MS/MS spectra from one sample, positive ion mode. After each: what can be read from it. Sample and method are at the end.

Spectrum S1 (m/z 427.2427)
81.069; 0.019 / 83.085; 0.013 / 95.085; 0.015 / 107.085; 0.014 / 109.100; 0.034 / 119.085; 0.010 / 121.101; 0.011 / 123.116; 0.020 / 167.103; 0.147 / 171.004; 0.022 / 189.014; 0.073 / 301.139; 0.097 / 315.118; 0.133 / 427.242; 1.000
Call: Likely formula C24H36O5 ([M+Na]+, ion C24H36NaO5+). Elutes at 656 s.
Chance of each structure for C24H36O5 [M+Na]+: 8% CCCCC(CC)COC(=O)c1ccccc1C(=O)OCC(CC)CCC(C)=O (in silico) | 5% 2-O-octanoyl 1-O-octyl benzene-1,2-dicarboxylate, CCCCCCCCOC(=O)c1ccccc1C(=O)OC(=O)CCCCCCC | 87% something else
Annotated peaks: m/z 427.242 C24H36NaO5+ (precursor) | m/z 315.118 C16H20NaO5+ | m/z 301.139 C16H22NaO4+ | m/z 189.014 C8H6NaO4+ | m/z 167.103 C8H16NaO2+ | m/z 123.116 C9H15+ | m/z 121.101 C9H13+ | m/z 119.085 C9H11+ | m/z 109.100 C8H13+ | m/z 107.085 C8H11+ | m/z 95.085 C7H11+ | m/z 83.085 C6H11+ | m/z 81.069 C6H9+

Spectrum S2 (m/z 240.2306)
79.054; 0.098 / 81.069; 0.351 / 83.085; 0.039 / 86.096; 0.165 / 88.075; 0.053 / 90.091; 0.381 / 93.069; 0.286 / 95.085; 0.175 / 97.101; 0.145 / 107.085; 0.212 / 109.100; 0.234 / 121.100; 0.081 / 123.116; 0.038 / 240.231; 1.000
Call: The ion is C15H30NO+. Elutes at 659 s.
Annotated peaks: m/z 240.231 C15H30NO+ (precursor) | m/z 123.116 C9H15+ | m/z 121.100 C9H13+ | m/z 109.100 C8H13+ | m/z 107.085 C8H11+ | m/z 97.101 C7H13+ | m/z 95.085 C7H11+ | m/z 93.069 C7H9+ | m/z 90.091 C4H12NO+ | m/z 88.075 C4H10NO+ | m/z 86.096 C5H12N+ | m/z 83.085 C6H11+ | m/z 81.069 C6H9+ | m/z 79.054 C6H7+

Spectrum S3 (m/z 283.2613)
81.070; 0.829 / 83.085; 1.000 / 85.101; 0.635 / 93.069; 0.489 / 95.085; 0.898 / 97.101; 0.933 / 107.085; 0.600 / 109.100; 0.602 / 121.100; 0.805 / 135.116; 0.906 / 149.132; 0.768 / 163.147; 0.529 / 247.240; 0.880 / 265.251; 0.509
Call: The ion is C18H35O2+. Elutes at 660 s.
Annotated peaks: m/z 265.251 C18H33O+ loss of H2O | m/z 247.240 C18H31+ loss of 2 H2O | m/z 149.132 C11H17+ | m/z 135.116 C10H15+ | m/z 121.100 C9H13+ | m/z 109.100 C8H13+ | m/z 107.085 C8H11+ | m/z 97.101 C7H13+ | m/z 95.085 C7H11+ | m/z 93.069 C7H9+ | m/z 85.101 C6H13+ | m/z 83.085 C6H11+ | m/z 81.070 C6H9+

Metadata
Source given for the study: environmental samples
Instrument: Q Exactive
Time: time point A
Material: sea spray aerosol
Bloom: 2
Setting: BEAST 2018 mesocosm experiment
Dataset: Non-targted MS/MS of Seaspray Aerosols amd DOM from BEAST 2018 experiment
Keywords: DOM, Seaspray, Aerosol
MassIVE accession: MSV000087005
